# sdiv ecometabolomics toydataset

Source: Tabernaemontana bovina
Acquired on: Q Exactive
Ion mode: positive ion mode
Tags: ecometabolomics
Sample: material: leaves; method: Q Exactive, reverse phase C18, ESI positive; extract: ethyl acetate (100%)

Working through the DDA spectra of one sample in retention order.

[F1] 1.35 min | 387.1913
387.1912	100	precursor
370.1884	6	C21H26N2O4+•
369.1806	15	C21H25N2O4+ (H2O lost)
311.1744	10
308.1277	19	C19H18NO3+ (C2H9NO2 lost)
281.1655	1
268.1570	5	C17H20N2O+•
267.1493	5	C17H19N2O+ (C4H8O4 lost)
239.1170	1
211.1234	1
185.1073	34	C12H13N2+
184.0989	3
170.0838	3
169.0760	2	C11H9N2+
154.1227	6	C9H16NO+
144.0805	4	C10H10N+
143.0730	1
140.1071	8	C8H14NO+
Call: Composition C21H27N2O5+; not identified further.

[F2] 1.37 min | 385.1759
385.1756	100	precursor
367.1641	6
353.1494	3	C20H21N2O4+ (CH4O lost)
340.1551	5	C20H22NO4+ (CH3NO lost)
325.1534	2
322.1439	8	C20H20NO3+ (CH5NO2 lost)
309.1594	3	C19H21N2O2+ (C2H4O3 lost)
280.1312	4
262.1225	3	C18H16NO+ (C3H9NO4 lost)
230.0810	4	C13H12NO3+ (C8H13NO2 lost)
187.0863	4	C11H11N2O+ (C10H14O4 lost)
170.0604	6	C11H8NO+
168.0808	17	C12H10N+
160.0756	5	C10H10NO+
157.0757	5	C10H9N2+
144.0808	41	C10H10N+
130.0650	4	C9H8N+
121.0650	2	C8H9O+
Call: Likely formula C21H24N2O5 ([M+H]+, ion C21H25N2O5+).

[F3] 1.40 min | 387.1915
387.1911	100	precursor
370.1880	3	C21H26N2O4+•
369.1810	22	C21H25N2O4+ (H2O lost)
309.1599	10	C19H21N2O2+ (C2H6O3 lost)
308.1272	13
282.1730	5	C18H22N2O+•
281.1647	3	C18H21N2O+ (C3H6O4 lost)
267.1494	3	C17H19N2O+ (C4H8O4 lost)
239.1181	2	C15H15N2O+ (C6H12O4 lost)
210.1130	2	C11H16NO3+ (C10H11NO2 lost)
185.1075	14	C12H13N2+
182.0844	1
171.0914	3	C11H11N2+
170.0840	17	C11H10N2+•
169.0754	1
160.0760	8	C10H10NO+
140.1071	3	C8H14NO+
122.0969	2	C8H12N+
Call: Composition C21H27N2O5+; not identified further.

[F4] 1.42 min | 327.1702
327.1702	100	precursor
310.1434	15	C19H20NO3+ (NH3 lost)
309.1595	26	C19H21N2O2+ (H2O lost)
281.1657	1	C18H21N2O+ (CH2O2 lost)
278.1179	6	C18H16NO2+ (CH7NO lost)
267.1489	3	C17H19N2O+ (C2H4O2 lost)
265.1333	5	C17H17N2O+ (C2H6O2 lost)
254.0813	7	C15H12NO3+ (C4H11N lost)
250.1471	1
250.1247	6	C17H16NO+ (C2H7NO2 lost)
249.1379	5	C14H19NO3+•
241.0730	1
210.0548	3	C13H8NO2+ (C6H15NO lost)
187.0861	7
160.0757	8	C10H10NO+ (C9H13NO2 lost)
158.0599	1	C10H8NO+ (C9H15NO2 lost)
122.0965	3	C8H12N+
121.0887	3	C8H11N+•
Call: Composition C19H23N2O3+; not identified further. Possibly formed in the source.

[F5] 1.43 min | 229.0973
229.0972	100	precursor
215.0815	40	C12H11N2O2+ (CH2 lost)
197.0710	4	C12H9N2O+ (CH4O lost)
169.0760	38	C11H9N2+ (C2H4O2 lost)
153.0909	1
99.0445	1
Call: Best ion formula, uncertain: C13H13N2O2+.

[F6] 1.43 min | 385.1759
385.1754	100	precursor
367.1648	25	C21H23N2O4+ (H2O lost)
335.1383	2	C20H19N2O3+ (CH6O2 lost)
325.1544	22	C19H21N2O3+ (C2H4O2 lost)
324.1237	2	C19H18NO4+ (C2H7NO lost)
307.1446	3	C19H19N2O2+ (C2H6O3 lost)
296.0915	6	C17H14NO4+ (C4H11NO lost)
292.0970	1
284.0913	2	C16H14NO4+ (C5H11NO lost)
283.1451	1
258.0758	6	C14H12NO4+ (C7H13NO lost)
226.0504	1	C13H8NO3+ (C8H17NO2 lost)
212.1277	1	C11H18NO3+ (C10H7NO2 lost)
198.0544	3
184.0995	2
174.0555	5	C10H8NO2+
122.0968	4	C8H12N+
110.0966	2	C7H12N+
Call: Composition C21H25N2O5+; not identified further.

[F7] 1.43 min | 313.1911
313.1906	100	precursor
295.1802	100	C19H23N2O+ (H2O lost)
170.0964	27	C12H12N+ (C7H13NO2 lost)
152.1069	5	C9H14NO+ (C10H11NO lost)
144.0809	4	C10H10N+ (C9H15NO2 lost)
Call: Composition C19H25N2O2+; not identified further.

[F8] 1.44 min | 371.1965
371.1965	100	precursor
362.1877	1
361.6850	2
353.1860	20	C21H25N2O3+ (H2O lost)
335.1768	2	C21H23N2O2+ (2 H2O lost)
311.1738	1
293.1651	3	C19H21N2O+ (C2H6O3 lost)
270.1123	6	C16H16NO3+ (C5H11NO lost)
266.1174	1
252.1030	3	C16H14NO2+ (C5H13NO2 lost)
240.1234	1	C12H18NO4+ (C9H9N lost)
225.1387	2	C15H17N2+ (C6H10O4 lost)
210.1126	3	C11H16NO3+ (C10H11NO lost)
210.0914	3	C14H12NO+ (C7H15NO3 lost)
182.0975	1	C13H12N+ (C8H15NO4 lost)
174.0552	4	C10H8NO2+ (C11H19NO2 lost)
168.0805	2	C12H10N+
144.0809	18	C10H10N+
Call: Composition C21H27N2O4+; not identified further.

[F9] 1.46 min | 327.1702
327.1702	100	precursor
309.1597	27	C19H21N2O2+ (H2O lost)
281.1645	5	C18H21N2O+ (CH2O2 lost)
267.1491	2	C17H19N2O+ (C2H4O2 lost)
266.1415	4	C17H18N2O+•
265.1332	16	C17H17N2O+ (C2H6O2 lost)
253.1331	3	C16H17N2O+ (C3H6O2 lost)
241.1337	2	C15H17N2O+ (C4H6O2 lost)
213.1022	6	C13H13N2O+ (C6H10O2 lost)
187.0868	17	C11H11N2O+ (C8H12O2 lost)
168.1019	2	C9H14NO2+ (C10H9NO lost)
160.0757	19	C10H10NO+ (C9H13NO2 lost)
158.0602	2	C10H8NO+ (C9H15NO2 lost)
132.0809	2	C9H10N+ (C10H13NO3 lost)
121.0888	9	C8H11N+•
99.0807	3	C6H11O+
95.0861	6	C7H11+
81.0704	2	C6H9+
Call: Likely formula C19H22N2O3 ([M+H]+, ion C19H23N2O3+).
Possible structures for C19H22N2O3 [M+H]+ (probability): CCC12CC(CC(=O)O1)C1N(CCC13C(=O)Nc1ccccc13)C2 (0.28); none of these (0.72)

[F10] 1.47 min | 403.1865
403.1861	100	precursor
385.1754	30	C21H25N2O5+ (H2O lost)
367.1651	7	C21H23N2O4+ (2 H2O lost)
353.1494	7	C20H21N2O4+ (CH6O2 lost)
335.1388	10	C20H19N2O3+ (CH8O3 lost)
325.1544	19	C19H21N2O3+ (C2H6O3 lost)
307.1439	10	C19H19N2O2+ (C2H8O4 lost)
291.1486	5	C19H19N2O+ (C2H8O5 lost)
289.1338	5	C19H17N2O+ (C2H10O5 lost)
229.0971	8	C13H13N2O2+ (C8H14O4 lost)
223.0870	4	C14H11N2O+ (C7H16O5 lost)
216.1020	4	C13H14NO2+ (C8H13NO4 lost)
202.0862	7	C12H12NO2+
171.0916	5	C11H11N2+
170.0600	8	C11H8NO+
169.0759	8	C11H9N2+
144.0808	39	C10H10N+
130.0653	5	C9H8N+
Call: Likely formula C21H26N2O6 ([M+H]+, ion C21H27N2O6+).

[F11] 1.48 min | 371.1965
371.1964	100	precursor
353.1859	19	C21H25N2O3+ (H2O lost)
335.1751	16	C21H23N2O2+ (2 H2O lost)
311.1738	1
295.1804	1
293.1656	4	C19H21N2O+ (C2H6O3 lost)
292.1321	2
270.1125	3	C16H16NO3+ (C5H11NO lost)
252.1017	8	C16H14NO2+ (C5H13NO2 lost)
228.1237	1
225.1385	2	C15H17N2+ (C6H10O4 lost)
222.1120	1
210.1127	4	C11H16NO3+ (C10H11NO lost)
210.0927	1	C14H12NO+ (C7H15NO3 lost)
182.0964	2	C13H12N+ (C8H15NO4 lost)
168.0803	3
144.0808	24	C10H10N+
124.1122	1
Call: Likely formula C21H26N2O4 ([M+H]+, ion C21H27N2O4+).

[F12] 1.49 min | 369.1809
369.1808	100	precursor
351.1707	1
337.1554	8	C20H21N2O3+ (CH4O lost)
309.1606	9	C19H21N2O2+ (C2H4O2 lost)
292.1570	1
244.0968	36	C14H14NO3+ (C7H11NO lost)
231.0534	1
230.0814	6	C13H12NO3+ (C8H13NO lost)
212.0706	14	C13H10NO2+ (C8H15NO2 lost)
184.0758	25	C12H10NO+ (C9H15NO3 lost)
138.0911	4	C8H12NO+
122.0965	2	C8H12N+
Call: Formula only (level 4): ion C21H25N2O4+; adduct uncertain.

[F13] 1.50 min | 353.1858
353.1860	100	precursor
321.1596	19	C20H21N2O2+ (CH4O lost)
293.1648	6	C19H21N2O+ (C2H4O2 lost)
282.1131	1
256.0960	1
254.0813	1
244.0967	13	C14H14NO3+ (C7H11N lost)
240.1382	1
237.1019	2	C15H13N2O+ (C6H12O2 lost)
230.0815	1
212.0706	5	C13H10NO2+ (C8H15NO lost)
185.0703	1
184.0757	12	C12H10NO+ (C9H15NO2 lost)
160.0757	3	C10H10NO+ (C11H15NO2 lost)
122.0966	9	C8H12N+
58.0660	3	C3H8N+
Call: Level 3: related to the [M+H-H2O]+ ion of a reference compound, COC(=O)C12CC3CC(C(C)O)C1N(CCc1c2[nH]c2ccccc12)C3, with +O (+15.9949 Da). 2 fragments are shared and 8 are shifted. That gives C21H25N2O3+. Reads as an extra oxygen (hydroxylated or oxidized form). Possibly an in-source product of F8.

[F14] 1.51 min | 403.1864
403.1861	100	precursor
385.1762	34	C21H25N2O5+ (H2O lost)
367.1632	3
353.1492	7	C20H21N2O4+ (CH6O2 lost)
335.1390	7	C20H19N2O3+ (CH8O3 lost)
325.1542	12	C19H21N2O3+ (C2H6O3 lost)
321.1593	2	C20H21N2O2+ (CH6O4 lost)
307.1443	9	C19H19N2O2+ (C2H8O4 lost)
291.1509	2	C19H19N2O+ (C2H8O5 lost)
279.1484	2
251.1176	2	C16H15N2O+ (C5H12O5 lost)
229.0971	5	C13H13N2O2+ (C8H14O4 lost)
202.0863	5	C12H12NO2+
170.0596	2	C11H8NO+
160.0759	2	C10H10NO+
156.0809	2	C11H10N+
144.0808	26	C10H10N+
130.0648	2	C9H8N+
Call: Likely formula C21H26N2O6 ([M+H]+, ion C21H27N2O6+).

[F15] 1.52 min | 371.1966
371.1964	100	precursor
354.1938	1	C21H26N2O3+•
353.1860	8	C21H25N2O3+ (H2O lost)
335.1764	3	C21H23N2O2+ (2 H2O lost)
311.1751	6	C19H23N2O2+ (C2H4O2 lost)
295.1804	3	C19H23N2O+ (C2H4O3 lost)
292.1318	3
252.1030	3	C16H14NO2+ (C5H13NO2 lost)
223.1229	1	C15H15N2+ (C6H12O4 lost)
210.1126	1	C11H16NO3+ (C10H11NO lost)
176.0708	1	C10H10NO2+ (C11H17NO2 lost)
174.0556	3	C10H8NO2+ (C11H19NO2 lost)
160.0757	11	C10H10NO+
150.1281	1	C10H16N+
146.0599	1	C9H8NO+
144.0806	5	C10H10N+
124.1124	3	C8H14N+
119.0858	1	C9H11+
Call: Likely formula C21H26N2O4 ([M+H]+, ion C21H27N2O4+).
Possible structures for C21H26N2O4 [M+H]+ (probability): CCC12CCC[N+]3([O-])CCC4(C(=Nc5ccccc54)C(O)(C(=O)OC)C1)C23 (0.18); Vincamine N-oxide, CCC12CCC[N+]3([O-])CCc4c(n(c5ccccc45)C(O)(C(=O)OC)C1)C23 (0.09); CCC1CC2CN3CCC4(O)C(=Nc5ccc(O)cc54)C(C(=O)OC)(C2)C13 (in silico) (0.07); none of these (0.66)

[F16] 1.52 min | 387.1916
387.1911	100	precursor
370.1882	21	C21H26N2O4+•
369.1807	15	C21H25N2O4+ (H2O lost)
355.1647	10	C20H23N2O4+ (CH4O lost)
309.1599	3	C19H21N2O2+ (C2H6O3 lost)
308.1282	6	C19H18NO3+ (C2H9NO2 lost)
294.1729	2
293.1664	2	C19H21N2O+ (C2H6O4 lost)
269.1643	2	C17H21N2O+ (C4H6O4 lost)
268.1570	15	C17H20N2O+•
267.1483	1
251.1544	5	C17H19N2+ (C4H8O5 lost)
239.1169	5	C12H17NO4+•
217.0971	38	C12H13N2O2+ (C9H14O3 lost)
209.1410	5	C12H19NO2+•
180.1013	2
160.0757	5	C10H10NO+
159.0682	4	C10H9NO+•
Call: Likely formula C21H26N2O5 ([M+H]+, ion C21H27N2O5+).

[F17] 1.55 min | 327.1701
327.1701	100	precursor
310.1683	15	C19H22N2O2+•
309.1596	20	C19H21N2O2+ (H2O lost)
291.1510	2	C19H19N2O+ (2 H2O lost)
281.1658	1
279.1471	1
253.1334	1
250.1235	3	C17H16NO+ (C2H7NO2 lost)
237.1373	1
210.0925	1
197.1067	1
196.0750	5
184.0977	1	C9H14NO3+ (C10H9N lost)
171.0911	1
144.0807	6	C10H10N+ (C9H13NO3 lost)
130.0650	1
101.0841	3
98.9844	1
Call: Likely formula C19H22N2O3 ([M+H]+, ion C19H23N2O3+).
Possible structures for C19H22N2O3 [M+H]+ (probability): CCC12CC(=O)c3[nH]c4ccccc4c3CC[N+]([O-])(CC3OC31)C2 (in silico) (0.08); O=C1CC2(CCO)CCC[N+]3([O-])CCc4c(n1c1ccccc41)C23 (in silico) (0.03); none of these (0.89)

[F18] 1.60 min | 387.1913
387.1908	100	precursor
370.1870	5
369.1806	48	C21H25N2O4+ (H2O lost)
354.1934	2
353.1854	3
327.1683	3
309.1588	5
224.1284	2	C12H18NO3+ (C9H9NO2 lost)
210.1123	10	C11H16NO3+ (C10H11NO2 lost)
209.1403	3
160.0757	33	C10H10NO+
150.0910	3	C9H12NO+
132.0807	3	C9H10N+
124.1122	5	C8H14N+
122.0965	3	C8H12N+
121.0886	2
108.0809	3	C7H10N+
Call: Likely formula C21H26N2O5 ([M+H]+, ion C21H27N2O5+).

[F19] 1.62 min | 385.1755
385.1753	100	precursor
368.1721	2
367.1656	1
353.1491	7	C20H21N2O4+ (CH4O lost)
352.1778	7
343.1652	2	C19H23N2O4+ (C2H2O lost)
325.1544	11	C19H21N2O3+ (C2H4O2 lost)
311.1389	4	C18H19N2O3+ (C3H6O2 lost)
309.1593	2	C19H21N2O2+ (C2H4O3 lost)
271.1431	2
208.1334	1
164.0706	3	C9H10NO2+
122.0966	36	C8H12N+
108.0811	2	C7H10N+
Call: Composition C21H25N2O5+; not identified further.

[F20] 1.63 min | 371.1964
371.1969	100	precursor
362.1888	2
361.6853	3
354.1928	5
353.1859	22	C21H25N2O3+ (H2O lost)
336.1832	2	C21H24N2O2+•
295.1803	15	C19H23N2O+ (C2H4O3 lost)
293.1395	5
292.1331	21	C19H18NO2+ (C2H9NO2 lost)
267.1860	3	C18H23N2+ (C3H4O4 lost)
266.1781	2	C18H22N2+•
252.1620	4	C17H20N2+•
251.1541	6	C17H19N2+ (C4H8O4 lost)
223.1227	5	C15H15N2+ (C6H12O4 lost)
144.0807	10	C10H10N+
138.1278	8	C9H16N+
124.1122	12	C8H14N+
122.0964	1	C8H12N+
Call: Likely formula C21H26N2O4 ([M+H]+, ion C21H27N2O4+).
Possible structures for C21H26N2O4 [M+H]+ (probability): CCC12CCC[N+]3([O-])CCC4(C(=Nc5ccccc54)C(O)(C(=O)OC)C1)C23 (0.33); Vincamine N-oxide, CCC12CCC[N+]3([O-])CCc4c(n(c5ccccc45)C(O)(C(=O)OC)C1)C23 (0.18); COC(=O)C1(O)CC23CCC[N+]4([O-])CCC5(c6ccccc6NC15CC2)C34 (in silico) (0.05); none of these (0.44)

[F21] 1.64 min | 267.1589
267.1566	17
249.1483	18	C15H21O3+ (H2O lost)
231.1380	28	C15H19O2+ (2 H2O lost)
191.1068	25	C12H15O2+ (C3H8O2 lost)
189.1272	27	C13H17O+ (C2H6O3 lost)
173.0961	25	C12H13O+ (C3H10O3 lost)
171.1169	22	C13H15+ (C2H8O4 lost)
167.1066	21	C10H15O2+ (C5H8O2 lost)
149.0961	26	C10H13O+ (C5H10O3 lost)
145.1011	15	C11H13+ (C4H10O4 lost)
131.0859	18	C10H11+ (C5H12O4 lost)
127.0755	31	C7H11O2+ (C8H12O2 lost)
109.0650	23	C7H9O+ (C8H14O3 lost)
107.0858	25	C8H11+ (C7H12O4 lost)
99.0445	100	C5H7O2+ (C10H16O2 lost)
93.0704	22	C7H9+ (C8H14O4 lost)
83.0498	15	C5H7O+ (C10H16O3 lost)
71.0499	22	C4H7O+ (C11H16O3 lost)
Call: Composition C15H23O4+; not identified further.

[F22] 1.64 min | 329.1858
329.1855	88	precursor
312.1588	6	C19H22NO3+ (NH3 lost)
311.1747	8	C19H23N2O2+ (H2O lost)
297.1599	11	C18H21N2O2+ (CH4O lost)
294.1487	6	C19H20NO2+ (H2O + NH3 lost)
279.1496	6	C18H19N2O+ (CH6O2 lost)
262.1230	5	C18H16NO+ (CH9NO2 lost)
252.1379	7	C17H18NO+ (C2H7NO2 lost)
240.1017	100	C15H14NO2+ (C4H11NO lost)
238.0865	11
226.0860	8	C14H12NO2+ (C5H13NO lost)
208.0758	6
194.0598	6
182.0962	10	C13H12N+ (C6H13NO3 lost)
180.0806	25	C13H10N+ (C6H15NO3 lost)
168.0807	23	C12H10N+ (C7H15NO3 lost)
140.1069	16	C8H14NO+ (C11H11NO2 lost)
84.0814	7	C5H10N+
Call: Likely formula C19H24N2O3 ([M+H]+, ion C19H25N2O3+).

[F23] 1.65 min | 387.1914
387.1924	100	precursor
370.1909	4	C21H26N2O4+•
369.1811	42	C21H25N2O4+ (H2O lost)
355.1667	3	C20H23N2O4+ (CH4O lost)
341.1514	2	C19H21N2O4+ (C2H6O lost)
323.1400	2	C19H19N2O3+ (C2H8O2 lost)
311.1756	6	C19H23N2O2+ (C2H4O3 lost)
309.1604	6	C19H21N2O2+ (C2H6O3 lost)
279.1492	6	C18H19N2O+ (C3H8O4 lost)
228.1018	17	C14H14NO2+ (C7H13NO3 lost)
210.1132	3	C11H16NO3+ (C10H11NO2 lost)
196.0767	6	C13H10NO+ (C8H17NO4 lost)
168.0808	12	C12H10N+
160.0757	20	C10H10NO+
144.0808	7	C10H10N+
132.0807	4	C9H10N+
123.1005	5
122.0967	13	C8H12N+
Call: Likely formula C21H26N2O5 ([M+H]+, ion C21H27N2O5+).

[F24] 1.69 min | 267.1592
267.1572	15	precursor
249.1484	12	C15H21O3+ (H2O lost)
231.1381	21	C15H19O2+ (2 H2O lost)
213.1277	8	C15H17O+ (3 H2O lost)
191.1067	12	C12H15O2+ (C3H8O2 lost)
189.1273	12	C13H17O+ (C2H6O3 lost)
173.0960	21	C12H13O+ (C3H10O3 lost)
171.1167	11	C13H15+ (C2H8O4 lost)
153.0911	13	C9H13O2+ (C6H10O2 lost)
149.0961	11	C10H13O+ (C5H10O3 lost)
127.0755	16	C7H11O2+ (C8H12O2 lost)
109.0652	14	C7H9O+ (C8H14O3 lost)
107.0860	8	C8H11+ (C7H12O4 lost)
99.0446	100	C5H7O2+ (C10H16O2 lost)
95.0496	8	C6H7O+ (C9H16O3 lost)
93.0705	10	C7H9+ (C8H14O4 lost)
83.0497	9	C5H7O+ (C10H16O3 lost)
71.0500	24	C4H7O+ (C11H16O3 lost)
Call: Composition C15H23O4+; not identified further.

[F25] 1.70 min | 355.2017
355.2017	100	precursor
323.1650	3
224.1279	5	C12H18NO3+ (C9H9N lost)
212.1284	11	C11H18NO3+ (C10H9N lost)
158.0966	2	C11H12N+ (C10H15NO3 lost)
144.0808	51	C10H10N+
108.0813	7
Call: [M+H]+ of Yohimbine (C21H26N2O3); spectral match. COC(=O)C1C(O)CCC2CN3CCc4c([nH]c5ccccc45)C3CC21. Belongs to Alkaloids and derivatives > Yohimbine alkaloids.

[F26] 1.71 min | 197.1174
197.1172	100	precursor
179.1066	93	C11H15O2+ (H2O lost)
161.0961	26	C11H13O+ (2 H2O lost)
151.1119	5	C10H15O+ (CH2O2 lost)
137.0960	3	C9H13O+ (C2H4O2 lost)
135.1169	47	C10H15+ (CH2O3 lost)
133.1012	40	C10H13+ (CH2O2 + H2O lost)
121.0649	4	C8H9O+ (C3H8O2 lost)
119.0858	4	C9H11+ (C2H6O3 lost)
109.1014	3	C8H13+ (C3H4O3 lost)
107.0859	36	C8H11+ (C3H6O3 lost)
105.0702	7	C8H9+ (C3H8O3 lost)
95.0496	4	C6H7O+ (C5H10O2 lost)
93.0704	10	C7H9+ (C4H8O3 lost)
91.0548	4	C7H7+ (C4H10O3 lost)
Call: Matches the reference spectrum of Loliolide. Formula C11H16O3, ion [M+H]+, structure CC1(C)CC(O)CC2(C)OC(=O)C=C12. Class: Benzofurans.

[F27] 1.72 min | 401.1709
401.1693	17	precursor
383.1599	100	C21H23N2O5+ (H2O lost)
355.1652	40	C20H23N2O4+ (CH2O2 lost)
323.1389	5	C19H19N2O3+ (C2H6O3 lost)
295.1442	11	C18H19N2O2+ (C3H6O4 lost)
284.0915	9	C16H14NO4+ (C5H11NO2 lost)
256.0967	11	C15H14NO3+ (C6H11NO3 lost)
252.0652	12	C15H10NO3+ (C6H15NO3 lost)
240.0889	5
224.0711	3
214.0498	5	C12H8NO3+ (C9H17NO3 lost)
211.0862	7	C13H11N2O+ (C8H14O5 lost)
196.0757	3
122.0969	4
Call: Likely formula C21H24N2O6 ([M+H]+, ion C21H25N2O6+).

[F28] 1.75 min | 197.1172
197.1172	100	precursor
179.1066	85	C11H15O2+ (H2O lost)
161.0961	22	C11H13O+ (2 H2O lost)
151.1116	5	C10H15O+ (CH2O2 lost)
135.1168	44	C10H15+ (CH2O3 lost)
133.1012	33	C10H13+ (CH2O2 + H2O lost)
121.0652	4	C8H9O+ (C3H8O2 lost)
119.0856	5	C9H11+ (C2H6O3 lost)
107.0859	30	C8H11+ (C3H6O3 lost)
105.0703	7	C8H9+ (C3H8O3 lost)
93.0704	10	C7H9+ (C4H8O3 lost)
91.0545	4	C7H7+ (C4H10O3 lost)
Call: Neutral formula C11H16O3 ([M+H]+); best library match Loliolide, SMILES CC1(C)CC(O)CC2(C)OC(=O)C=C12. (Organoheterocyclic compounds / Benzofurans)

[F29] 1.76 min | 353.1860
353.1860	100	precursor
337.1716	3
323.1726	1
321.1595	28	C20H21N2O2+ (CH4O lost)
244.0975	2	C14H14NO3+ (C7H11N lost)
212.0705	1
184.0755	2	C12H10NO+ (C9H15NO2 lost)
122.0966	5	C8H12N+
Call: Composition C21H25N2O3+; not identified further.
